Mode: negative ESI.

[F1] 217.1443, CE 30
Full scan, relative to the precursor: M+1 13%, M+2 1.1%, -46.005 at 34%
44.9991,7 [CHO2-] 58.0070,12 59.0157,17 71.0131,29 [C3H3O2-] 84.0441,3 99.0083,6 [C4H3O3-] 113.0577,5 116.9290,4 127.0775,100 [C7H11O2-] 137.0240,13 141.0944,15 155.1012,5 155.1106,8 157.1230,9 [C9H17O2-] 199.1261,3 199.1387,4 199.8509,8
Call: Ion formula C11H21O4-; adduct and structure open. Estimated probability 0.93. Retention time: 1.3 min.

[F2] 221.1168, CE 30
57.0355,5 [C3H5O-] 59.0139,100 [C2H3O2-] 69.0351,5 [C4H5O-] 71.0147,6 [C3H3O2-] 83.0146,3 97.0294,12 [C5H5O2-] 113.0245,4 [C5H5O3-] 161.0461,5
Call: Ion formula C13H17O3-; adduct and structure open. Estimated probability 1.00. Retention time: 1.8 min.

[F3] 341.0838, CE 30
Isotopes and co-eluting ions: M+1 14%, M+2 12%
61.9901,1 70.0323,1 71.0509,1 [C4H7O-] 95.9349,2 96.9417,1 [HO2S2-] 106.9842,1 112.0421,1 [C5H6NO2-] 115.0473,1 122.9593,2 [C2H3O2S2-] 130.0312,1 135.0432,1 [C8H7O2-] 139.9843,2 [C2H6NO2S2-] 141.0693,1 [C11H9-] 146.0853,10 211.0173,3 [C8H7N2O3S-] 217.1199,2 [C9H17N2O4-] 239.0131,4 260.9398,2 267.0031,1 341.0844,100 [C11H21N2O6S2- (precursor)]
Call: C11H21N2O6S2-; most likely C11H22N2O6S2 as [M-H]-. No structure assigned. Likely class: Carboxylic acids and derivatives. Estimated probability 0.97. Retention time: 1.4 min.
Possible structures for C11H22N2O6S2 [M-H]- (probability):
  CC(C)(CO)C(O)C(=O)NCCC(=O)NCCS(=O)(=O)S (in silico), p=0.12
  not listed, p=0.88

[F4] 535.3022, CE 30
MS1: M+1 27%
152.9952,6 [C3H6O5P-] 227.0328,2 235.0860,6 253.0972,2 253.2154,13 [C16H29O2-] 307.2622,70 [C20H35O2-] 535.3018,100 [C26H48O9P- (precursor)]
Call: Level 3: LPG 20:2 | C26H49O9P | [M-H]-. Double-bond position and branching are not determined. Retention time: 1.5 min.

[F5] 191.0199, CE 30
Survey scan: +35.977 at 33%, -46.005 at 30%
41.0046,14 [C2HO-] 55.0221,6 57.0369,27 59.0134,21 [C2H3O2-] 67.0188,10 [C4H3O-] 67.0226,4 71.0140,100 [C3H3O2-] 87.0108,10 99.0117,11
Call: Ion formula C6H7O7-; adduct and structure open. Estimated probability 1.00. Retention time: 1.6 min.

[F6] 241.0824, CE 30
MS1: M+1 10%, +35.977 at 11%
41.9990,100 [CNO-] 59.0153,21 [C2H3O2-] 61.9881,34 75.0058,23 114.0249,17 125.0309,54 225.0201,40
Call: Ion formula C10H13N2O5-; adduct and structure open. Estimated probability 0.98. Retention time: 1.6 min.

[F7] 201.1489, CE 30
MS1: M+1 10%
59.0147,32 [C2H3O2-] 121.0312,10 123.0079,5 153.1250,5 155.1440,62 [C10H19O-] 183.1458,3 199.1338,9 201.1483,100 [C11H21O3- (precursor)]
Call: Ion formula C11H21O3-; adduct and structure open. Estimated probability 1.00. Retention time: 1.7 min.

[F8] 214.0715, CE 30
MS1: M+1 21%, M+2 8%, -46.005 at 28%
41.9979,21 [CNO-] 44.0161,13 61.9892,5 69.0341,7 [C4H5O-] 96.9558,9 99.0312,22 130.0674,20 134.0083,23 [C3H4NO5-] 153.0428,100
Call: Ion formula probably C9H12NO5-. Another ion of the same compound would help confirm this. Estimated probability 0.88. Retention time: 1.2 min.

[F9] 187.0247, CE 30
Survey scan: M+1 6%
69.0358,6 [C4H5O-] 71.0148,4 87.0086,4 [C3H3O3-] 97.0305,17 [C5H5O2-] 99.0096,100 [C4H3O3-]
Call: C7H7O6-; most likely C7H8O6 as [M-H]-. No structure assigned. Estimated probability 0.98. Retention time: 1.4 min.
Possible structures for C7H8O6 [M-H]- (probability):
  2,4-dioxoheptanedioic acid, O=C(O)CCC(=O)CC(=O)C(=O)O (in silico), p=0.12
  2,4-dihydroxy-6-methylidene-5-oxooxane-2-carboxylic acid, C=C1OC(O)(C(=O)O)CC(O)C1=O, p=0.04
  not listed, p=0.84

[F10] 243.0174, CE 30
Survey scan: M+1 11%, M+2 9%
61.9892,7 79.9557,7 96.9600,100 [HO4S-]
Call: C6H11O8S-; most likely C6H12O8S as [M-H]-. No structure assigned. Estimated probability 0.99. Retention time: 1.6 min.
Possible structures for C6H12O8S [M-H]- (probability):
  CC1OC(OS(=O)(=O)O)C(O)C(O)C1O, p=0.12
  CC1OC(O)C(O)C(OS(=O)(=O)O)C1O, p=0.07
  [(2S)-3,4,5-trihydroxyoxan-2-yl]methyl hydrogen sulfate, O=S(=O)(O)OCC1OCC(O)C(O)C1O, p=0.06
  CC(OS(=O)(=O)O)C(O)C(O)C(O)C=O, p=0.05
  not listed, p=0.70

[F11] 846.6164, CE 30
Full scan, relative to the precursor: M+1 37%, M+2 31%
61.9886,3 333.2045,1 [C20H29O4-] 335.2250,1 336.2258,1 808.6157,2 810.6421,15 [C47H88NO9-] 812.5785,1 [C46H83ClNO8-] 846.6193,100 [C47H89ClNO9- (precursor)]
Call: Ion formula C47H89ClNO9-; adduct and structure open. Likely class: Sphingolipids. Another ion of the same compound would help confirm this. Estimated probability 0.96. Retention time: 1.8 min.

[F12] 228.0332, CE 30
42.0019,5 52.0181,10 [C3H2N-] 60.9761,47 [CHOS-] 66.0010,13 72.9751,58 [C2HOS-] 79.9585,3 81.9757,16 [C3NS-] 83.9921,27 [C3H2NS-] 98.0067,43 [C4H4NS-] 114.9906,12 126.0028,100 [C5H4NOS-] 134.0292,17 149.9966,18
Call: C9H10NO4S-; most likely C9H11NO4S as [M-H]-. No structure assigned. Estimated probability 0.89. Retention time: 1.6 min.

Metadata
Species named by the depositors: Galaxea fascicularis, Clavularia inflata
Acquired on: ABI Sciex 6600 TripleTOF
Preparation in this study: Frozen holobiont ground, extracted with methanol/acetonitrile/water (2:2:1), dried, reconstituted in acetonitrile/water; HILIC (BEH Amide) LC-MS/MS on TripleTOF 6600, IDA, positive and negative modes.
Treatment: heat stress (33 °C)
Time: 72 h
Method: HILIC, negative mode
Material: whole coral holobiont
Study: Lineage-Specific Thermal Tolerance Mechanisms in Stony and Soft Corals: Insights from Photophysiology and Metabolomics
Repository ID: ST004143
